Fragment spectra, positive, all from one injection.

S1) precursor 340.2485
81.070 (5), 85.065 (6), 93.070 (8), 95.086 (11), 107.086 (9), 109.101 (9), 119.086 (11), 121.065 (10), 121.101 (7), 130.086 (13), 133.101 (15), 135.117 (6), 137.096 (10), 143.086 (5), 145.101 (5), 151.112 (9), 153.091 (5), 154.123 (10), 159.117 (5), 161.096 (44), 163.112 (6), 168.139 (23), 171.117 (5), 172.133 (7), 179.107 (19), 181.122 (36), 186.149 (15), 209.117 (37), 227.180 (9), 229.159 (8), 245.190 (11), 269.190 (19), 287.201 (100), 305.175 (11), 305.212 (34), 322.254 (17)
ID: Ion formula C19H34NO4+; adduct and structure open. (p = 1.00). tR 8.6 min.
Peak assignments: m/z 81.070 C6H9+; m/z 85.065 C5H9O+; m/z 93.070 C7H9+; m/z 95.086 C7H11+; m/z 107.086 C8H11+; m/z 109.101 C8H13+; m/z 119.086 C9H11+; m/z 121.065 C8H9O+; m/z 121.101 C9H13+; m/z 133.101 C10H13+; m/z 135.117 C10H15+; m/z 137.096 C9H13O+; m/z 143.086 C11H11+; m/z 145.101 C11H13+; m/z 151.112 C10H15O+; m/z 153.091 C9H13O2+; m/z 154.123 C9H16NO+; m/z 159.117 C12H15+; m/z 161.096 C11H13O+; m/z 163.112 C11H15O+; m/z 168.139 C10H18NO+; m/z 171.117 C13H15+; m/z 172.133 C9H18NO2+; m/z 179.107 C11H15O2+; m/z 181.122 C11H17O2+; m/z 186.149 C10H20NO2+; m/z 209.117 C12H17O3+; m/z 227.180 C17H23+; m/z 229.159 C16H21O+; m/z 245.190 C17H25O+; m/z 269.190 C19H25O+; m/z 287.201 C19H27O2+; m/z 305.212 C19H29O3+

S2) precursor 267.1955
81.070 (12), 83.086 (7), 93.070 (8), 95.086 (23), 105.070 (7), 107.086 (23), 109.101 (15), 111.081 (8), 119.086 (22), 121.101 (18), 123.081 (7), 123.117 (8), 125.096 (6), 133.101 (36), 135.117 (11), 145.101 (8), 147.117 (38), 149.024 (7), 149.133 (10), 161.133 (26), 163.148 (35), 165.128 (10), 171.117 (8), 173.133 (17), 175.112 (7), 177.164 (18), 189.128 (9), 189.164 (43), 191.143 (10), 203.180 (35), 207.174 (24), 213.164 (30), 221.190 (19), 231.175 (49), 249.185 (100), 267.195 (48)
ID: Level 3: related to the [M+H-H2O]+ ion of 12,15-dihydroxy-7-methyl-8-oxabicyclo[11.3.0]hexadeca-2,10-dien-9-one, CC1CCCC=CC2CC(O)CC2C(O)C=CC(=O)O1, with +H4 (+4.0313 Da). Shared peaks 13, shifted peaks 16. Ion formula C16H27O3+. The formula is firmer than the structure. tR 8.4 min.
Peak assignments: m/z 81.070 C6H9+; m/z 83.086 C6H11+; m/z 93.070 C7H9+; m/z 95.086 C7H11+; m/z 105.070 C8H9+; m/z 107.086 C8H11+; m/z 109.101 C8H13+; m/z 111.081 C7H11O+; m/z 119.086 C9H11+; m/z 121.101 C9H13+; m/z 123.117 C9H15+; m/z 133.101 C10H13+; m/z 135.117 C10H15+; m/z 145.101 C11H13+; m/z 147.117 C11H15+; m/z 149.133 C11H17+; m/z 161.133 C12H17+; m/z 163.148 C12H19+; m/z 171.117 C13H15+; m/z 173.133 C13H17+; m/z 177.164 C13H21+; m/z 189.164 C14H21+; m/z 203.180 C15H23+; m/z 207.174 C14H23O+; m/z 213.164 C16H21+; m/z 221.190 C15H25O+; m/z 231.175 C16H23O+; m/z 249.185 C16H25O2+; m/z 267.195 precursor

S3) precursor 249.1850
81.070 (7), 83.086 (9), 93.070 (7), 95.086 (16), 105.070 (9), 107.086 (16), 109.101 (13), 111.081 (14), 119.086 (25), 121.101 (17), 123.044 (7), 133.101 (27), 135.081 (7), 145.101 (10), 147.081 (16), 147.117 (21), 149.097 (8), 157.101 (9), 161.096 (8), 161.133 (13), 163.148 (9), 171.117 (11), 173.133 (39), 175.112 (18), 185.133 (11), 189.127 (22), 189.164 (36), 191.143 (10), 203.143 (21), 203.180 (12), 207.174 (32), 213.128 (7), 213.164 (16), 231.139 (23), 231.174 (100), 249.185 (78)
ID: Ion formula C16H25O2+; adduct and structure open. (p = 1.00). tR 8.4 min.
Peak assignments: m/z 81.070 C6H9+; m/z 83.086 C6H11+; m/z 93.070 C7H9+; m/z 95.086 C7H11+; m/z 105.070 C8H9+; m/z 107.086 C8H11+; m/z 109.101 C8H13+; m/z 111.081 C7H11O+; m/z 119.086 C9H11+; m/z 121.101 C9H13+; m/z 123.044 C7H7O2+; m/z 133.101 C10H13+; m/z 135.081 C9H11O+; m/z 145.101 C11H13+; m/z 147.081 C10H11O+; m/z 147.117 C11H15+; m/z 149.097 C10H13O+; m/z 161.096 C11H13O+; m/z 161.133 C12H17+; m/z 163.148 C12H19+; m/z 171.117 C13H15+; m/z 173.133 C13H17+; m/z 175.112 C12H15O+; m/z 185.133 C14H17+; m/z 189.127 C13H17O+; m/z 189.164 C14H21+; m/z 191.143 C13H19O+; m/z 203.143 C14H19O+; m/z 203.180 C15H23+; m/z 207.174 C14H23O+; m/z 213.164 C16H21+; m/z 231.174 C16H23O+; m/z 249.185 precursor

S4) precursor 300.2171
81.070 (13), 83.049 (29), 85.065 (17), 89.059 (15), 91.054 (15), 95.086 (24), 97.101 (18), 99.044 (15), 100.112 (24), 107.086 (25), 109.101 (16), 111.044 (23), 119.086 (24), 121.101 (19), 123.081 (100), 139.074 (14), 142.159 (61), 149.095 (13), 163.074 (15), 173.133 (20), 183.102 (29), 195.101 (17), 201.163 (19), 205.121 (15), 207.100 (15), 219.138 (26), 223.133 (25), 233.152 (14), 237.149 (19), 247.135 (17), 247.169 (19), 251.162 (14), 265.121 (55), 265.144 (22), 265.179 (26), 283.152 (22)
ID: Ion formula C16H30NO4+; adduct and structure open. (p = 0.96). tR 8.6 min.
Peak assignments: m/z 81.070 C6H9+; m/z 83.049 C5H7O+; m/z 85.065 C5H9O+; m/z 91.054 C7H7+; m/z 95.086 C7H11+; m/z 97.101 C7H13+; m/z 99.044 C5H7O2+; m/z 107.086 C8H11+; m/z 109.101 C8H13+; m/z 111.044 C6H7O2+; m/z 119.086 C9H11+; m/z 121.101 C9H13+; m/z 123.081 C8H11O+; m/z 173.133 C13H17+; m/z 183.102 C10H15O3+; m/z 201.163 C15H21+; m/z 219.138 C14H19O2+; m/z 223.133 C13H19O3+; m/z 237.149 C14H21O3+; m/z 247.169 C16H23O2+; m/z 265.179 C16H25O3+

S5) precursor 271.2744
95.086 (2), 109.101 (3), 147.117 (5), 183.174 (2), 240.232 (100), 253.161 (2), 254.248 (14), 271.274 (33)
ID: C16H35N2O+; most likely C16H34N2O as [M+H]+. No structure assigned. (p = 0.98). tR 8.4 min.
Peak assignments: m/z 147.117 C11H15+; m/z 240.232 C15H30NO+; m/z 254.248 C16H32NO+; m/z 271.274 precursor
Possible structures for C16H34N2O [M+H]+ (probability): N-[3-(methylamino)propyl]dodecanamide, CCCCCCCCCCCC(=O)NCCCNC 0.10; N-(3-aminopropyl)-N-methyldodecanamide, CCCCCCCCCCCC(=O)N(C)CCCN 0.04; none of these 0.86

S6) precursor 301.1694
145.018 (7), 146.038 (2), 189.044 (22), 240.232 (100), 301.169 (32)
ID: Unassigned. tR 8.5 min.

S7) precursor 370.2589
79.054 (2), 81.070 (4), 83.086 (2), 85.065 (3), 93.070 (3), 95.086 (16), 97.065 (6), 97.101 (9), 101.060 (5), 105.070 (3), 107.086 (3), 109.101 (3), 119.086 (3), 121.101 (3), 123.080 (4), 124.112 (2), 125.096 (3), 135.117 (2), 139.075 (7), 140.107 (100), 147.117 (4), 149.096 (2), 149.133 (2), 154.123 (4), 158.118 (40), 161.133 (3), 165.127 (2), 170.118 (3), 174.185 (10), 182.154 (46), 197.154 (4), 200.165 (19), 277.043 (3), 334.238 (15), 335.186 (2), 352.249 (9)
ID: Ion formula C20H36NO5+; adduct and structure open. (p = 1.00). tR 8.5 min.
Peak assignments: m/z 95.086 C7H11+; m/z 97.065 C6H9O+; m/z 97.101 C7H13+; m/z 101.060 C5H9O2+; m/z 139.075 C8H11O2+; m/z 140.107 C8H14NO+; m/z 158.118 C8H16NO2+; m/z 174.185 C10H24NO+; m/z 182.154 C11H20NO+; m/z 200.165 C11H22NO2+; m/z 334.238 C20H32NO3+; m/z 352.249 C20H34NO4+

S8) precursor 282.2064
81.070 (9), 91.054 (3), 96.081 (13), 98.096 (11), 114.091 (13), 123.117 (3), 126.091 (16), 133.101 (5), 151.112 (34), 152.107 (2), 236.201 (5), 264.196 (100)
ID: Ion formula C16H28NO3+; adduct and structure open. (p = 1.00). tR 8.7 min.
Peak assignments: m/z 81.070 C6H9+; m/z 96.081 C6H10N+; m/z 98.096 C6H12N+; m/z 114.091 C6H12NO+; m/z 126.091 C7H12NO+; m/z 133.101 C10H13+; m/z 151.112 C10H15O+; m/z 236.201 C15H26NO+; m/z 264.196 C16H26NO2+

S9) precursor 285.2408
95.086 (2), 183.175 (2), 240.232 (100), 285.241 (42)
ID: Unknown. tR 8.4 min.

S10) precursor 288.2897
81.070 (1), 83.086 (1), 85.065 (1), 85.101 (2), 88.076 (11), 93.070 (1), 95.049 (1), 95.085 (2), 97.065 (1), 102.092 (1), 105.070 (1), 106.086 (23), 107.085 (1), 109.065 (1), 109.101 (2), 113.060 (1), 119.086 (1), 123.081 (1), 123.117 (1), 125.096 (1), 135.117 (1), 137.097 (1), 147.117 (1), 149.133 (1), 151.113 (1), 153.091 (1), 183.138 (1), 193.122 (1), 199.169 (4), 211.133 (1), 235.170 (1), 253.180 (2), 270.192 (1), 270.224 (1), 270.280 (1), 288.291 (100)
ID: Ion formula C17H38NO2+; adduct and structure open. (p = 1.00). tR 8.7 min.
Peak assignments: m/z 85.065 C5H9O+; m/z 85.101 C6H13+; m/z 93.070 C7H9+; m/z 95.085 C7H11+; m/z 97.065 C6H9O+; m/z 107.085 C8H11+; m/z 109.101 C8H13+; m/z 125.096 C8H13O+; m/z 149.133 C11H17+; m/z 270.280 C17H36NO+; m/z 288.291 precursor

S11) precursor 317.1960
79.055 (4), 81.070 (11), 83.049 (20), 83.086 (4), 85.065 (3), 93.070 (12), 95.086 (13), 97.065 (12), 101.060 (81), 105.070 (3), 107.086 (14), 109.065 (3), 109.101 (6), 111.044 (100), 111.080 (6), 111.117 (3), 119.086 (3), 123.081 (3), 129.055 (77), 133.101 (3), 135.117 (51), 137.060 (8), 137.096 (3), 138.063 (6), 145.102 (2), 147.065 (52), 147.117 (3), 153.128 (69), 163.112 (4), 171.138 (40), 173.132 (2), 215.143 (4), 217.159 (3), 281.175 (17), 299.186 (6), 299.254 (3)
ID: C16H29O6+; most likely C16H28O6 as [M+H]+. No structure assigned. (p = 0.96). tR 8.6 min.
Peak assignments: m/z 79.055 C6H7+; m/z 81.070 C6H9+; m/z 83.049 C5H7O+; m/z 83.086 C6H11+; m/z 93.070 C7H9+; m/z 95.086 C7H11+; m/z 97.065 C6H9O+; m/z 101.060 C5H9O2+; m/z 107.086 C8H11+; m/z 109.101 C8H13+; m/z 111.044 C6H7O2+; m/z 111.080 C7H11O+; m/z 129.055 C6H9O3+; m/z 135.117 C10H15+; m/z 137.060 C8H9O2+; m/z 147.065 C6H11O4+; m/z 153.128 C10H17O+; m/z 171.138 C10H19O2+; m/z 281.175 C16H25O4+; m/z 299.186 C16H27O5+

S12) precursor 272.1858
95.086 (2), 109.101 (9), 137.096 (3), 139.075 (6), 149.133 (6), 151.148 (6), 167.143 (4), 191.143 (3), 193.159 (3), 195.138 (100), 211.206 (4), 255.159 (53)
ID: Ion formula C14H26NO4+; adduct and structure open. (p = 1.00). tR 8.6 min.
Peak assignments: m/z 109.101 C8H13+; m/z 139.075 C8H11O2+; m/z 149.133 C11H17+; m/z 151.148 C11H19+; m/z 167.143 C11H19O+; m/z 195.138 C12H19O2+; m/z 255.159 C14H23O4+

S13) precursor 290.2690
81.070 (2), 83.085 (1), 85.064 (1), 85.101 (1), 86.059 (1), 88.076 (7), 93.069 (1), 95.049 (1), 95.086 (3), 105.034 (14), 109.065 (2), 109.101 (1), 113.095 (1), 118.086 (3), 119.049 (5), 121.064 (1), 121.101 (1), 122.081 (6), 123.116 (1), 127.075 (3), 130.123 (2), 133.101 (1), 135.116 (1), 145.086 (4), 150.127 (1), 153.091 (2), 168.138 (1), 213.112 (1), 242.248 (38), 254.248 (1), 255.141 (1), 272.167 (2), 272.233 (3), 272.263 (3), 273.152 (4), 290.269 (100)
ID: Ion formula C16H36NO3+; adduct and structure open. (p = 0.91). tR 8.6 min.
Peak assignments: m/z 88.076 C4H10NO+; m/z 95.086 C7H11+; m/z 109.065 C7H9O+; m/z 118.086 C5H12NO2+; m/z 122.081 C4H12NO3+; m/z 127.075 C7H11O2+; m/z 130.123 C7H16NO+; m/z 145.086 C7H13O3+; m/z 242.248 C15H32NO+; m/z 290.269 precursor
Possible structures for C16H36NO3 [M]+ (probability): dodecyl-hydroxy-bis(2-hydroxyethyl)azanium, CCCCCCCCCCCC[N+](O)(CCO)CCO 0.30; CCCCCCCCCCCC[N+](CO)(CO)CCO (in silico) 0.03; none of these 0.67

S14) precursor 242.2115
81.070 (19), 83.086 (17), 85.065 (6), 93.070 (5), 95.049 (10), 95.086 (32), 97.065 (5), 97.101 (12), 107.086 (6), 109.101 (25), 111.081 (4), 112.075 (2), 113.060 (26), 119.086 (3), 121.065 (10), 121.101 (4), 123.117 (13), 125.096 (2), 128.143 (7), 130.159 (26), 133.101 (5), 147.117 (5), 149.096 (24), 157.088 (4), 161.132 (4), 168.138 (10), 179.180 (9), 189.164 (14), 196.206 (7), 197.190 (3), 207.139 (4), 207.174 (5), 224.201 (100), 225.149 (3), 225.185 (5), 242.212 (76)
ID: C14H28NO2+; most likely C14H27NO2 as [M+H]+. No structure assigned. (p = 0.72). tR 8.5 min.
Peak assignments: m/z 81.070 C6H9+; m/z 83.086 C6H11+; m/z 85.065 C5H9O+; m/z 93.070 C7H9+; m/z 95.049 C6H7O+; m/z 95.086 C7H11+; m/z 97.065 C6H9O+; m/z 97.101 C7H13+; m/z 107.086 C8H11+; m/z 109.101 C8H13+; m/z 111.081 C7H11O+; m/z 113.060 C6H9O2+; m/z 121.065 C8H9O+; m/z 123.117 C9H15+; m/z 128.143 C8H18N+; m/z 130.159 C8H20N+; m/z 133.101 C10H13+; m/z 147.117 C11H15+; m/z 168.138 C10H18NO+; m/z 179.180 C13H23+; m/z 189.164 C14H21+; m/z 196.206 C13H26N+; m/z 207.174 C14H23O+; m/z 224.201 C14H26NO+; m/z 225.185 C14H25O2+; m/z 242.212 precursor

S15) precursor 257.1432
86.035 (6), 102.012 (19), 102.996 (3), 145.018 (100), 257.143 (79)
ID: C11H21N4OS+; most likely C11H20N4OS as [M+H]+. No structure assigned. (p = 0.99). tR 8.4 min.

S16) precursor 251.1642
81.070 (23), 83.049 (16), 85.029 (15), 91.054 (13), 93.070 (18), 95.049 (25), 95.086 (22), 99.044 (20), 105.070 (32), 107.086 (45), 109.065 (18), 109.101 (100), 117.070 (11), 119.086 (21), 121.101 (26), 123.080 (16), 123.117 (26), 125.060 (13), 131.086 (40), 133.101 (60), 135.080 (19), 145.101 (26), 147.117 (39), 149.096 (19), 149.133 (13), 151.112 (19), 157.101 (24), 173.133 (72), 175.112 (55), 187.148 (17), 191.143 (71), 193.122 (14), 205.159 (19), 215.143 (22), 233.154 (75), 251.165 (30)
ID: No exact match. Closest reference: Dihydroartemisinin, CC1CCC2C(C)C(O)OC3OC4(C)CCC1C32OO4 ([M+H-2H2O]+ 249.1485), shifted by +2.0157 (+H2). (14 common, 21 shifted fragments) Ion formula C15H23O3+. Probably two more hydrogens (a reduced form); the site is not known. The formula is firmer than the structure. tR 8.7 min.
Peak assignments: m/z 81.070 C6H9+; m/z 83.049 C5H7O+; m/z 91.054 C7H7+; m/z 93.070 C7H9+; m/z 95.049 C6H7O+; m/z 95.086 C7H11+; m/z 105.070 C8H9+; m/z 107.086 C8H11+; m/z 109.065 C7H9O+; m/z 109.101 C8H13+; m/z 117.070 C9H9+; m/z 119.086 C9H11+; m/z 121.101 C9H13+; m/z 123.080 C8H11O+; m/z 123.117 C9H15+; m/z 125.060 C7H9O2+; m/z 131.086 C10H11+; m/z 133.101 C10H13+; m/z 135.080 C9H11O+; m/z 145.101 C11H13+; m/z 147.117 C11H15+; m/z 149.096 C10H13O+; m/z 149.133 C11H17+; m/z 151.112 C10H15O+; m/z 157.101 C12H13+; m/z 173.133 C13H17+; m/z 175.112 C12H15O+; m/z 187.148 C14H19+; m/z 191.143 C13H19O+; m/z 193.122 C12H17O2+; m/z 205.159 C14H21O+; m/z 215.143 C15H19O+; m/z 233.154 C15H21O2+; m/z 251.165 precursor

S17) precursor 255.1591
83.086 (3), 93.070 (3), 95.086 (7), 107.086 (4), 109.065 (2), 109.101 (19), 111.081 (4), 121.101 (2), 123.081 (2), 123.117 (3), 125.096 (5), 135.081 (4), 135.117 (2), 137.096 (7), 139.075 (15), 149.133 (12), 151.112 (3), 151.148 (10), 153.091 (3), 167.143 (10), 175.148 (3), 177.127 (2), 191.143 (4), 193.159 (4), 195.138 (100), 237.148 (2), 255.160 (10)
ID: Ion formula C14H23O4+; adduct and structure open. (p = 0.99). tR 8.6 min.
Peak assignments: m/z 95.086 C7H11+; m/z 109.101 C8H13+; m/z 111.081 C7H11O+; m/z 125.096 C8H13O+; m/z 137.096 C9H13O+; m/z 139.075 C8H11O2+; m/z 149.133 C11H17+; m/z 151.148 C11H19+; m/z 167.143 C11H19O+; m/z 191.143 C13H19O+; m/z 195.138 C12H19O2+; m/z 255.160 precursor

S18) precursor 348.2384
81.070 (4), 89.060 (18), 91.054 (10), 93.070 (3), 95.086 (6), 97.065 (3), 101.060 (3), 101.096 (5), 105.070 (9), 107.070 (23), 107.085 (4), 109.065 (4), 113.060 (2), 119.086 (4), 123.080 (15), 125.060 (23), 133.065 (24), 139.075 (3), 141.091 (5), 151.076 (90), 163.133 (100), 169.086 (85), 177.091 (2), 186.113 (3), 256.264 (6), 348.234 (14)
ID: C17H34NO6+; most likely C17H30O6 as [M+NH4]+. No structure assigned. (p = 0.98). tR 8.5 min.
Peak assignments: m/z 89.060 C4H9O2+; m/z 91.054 C7H7+; m/z 95.086 C7H11+; m/z 101.096 C6H13O+; m/z 105.070 C8H9+; m/z 107.070 C4H11O3+; m/z 123.080 C8H11O+; m/z 125.060 C7H9O2+; m/z 133.065 C9H9O+; m/z 141.091 C8H13O2+; m/z 151.076 C9H11O2+; m/z 163.133 C8H19O3+; m/z 169.086 C9H13O3+; m/z 348.234 precursor

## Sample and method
Source given for the study: environmental samples
Mass spectrometer: Q Exactive
Study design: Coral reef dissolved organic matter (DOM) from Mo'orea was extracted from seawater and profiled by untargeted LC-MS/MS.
Material: seawater DOM (PPL extract)
Method: Q Exactive LC-MS/MS, PPL extract
Setting: coral reef, Mo'orea
Title: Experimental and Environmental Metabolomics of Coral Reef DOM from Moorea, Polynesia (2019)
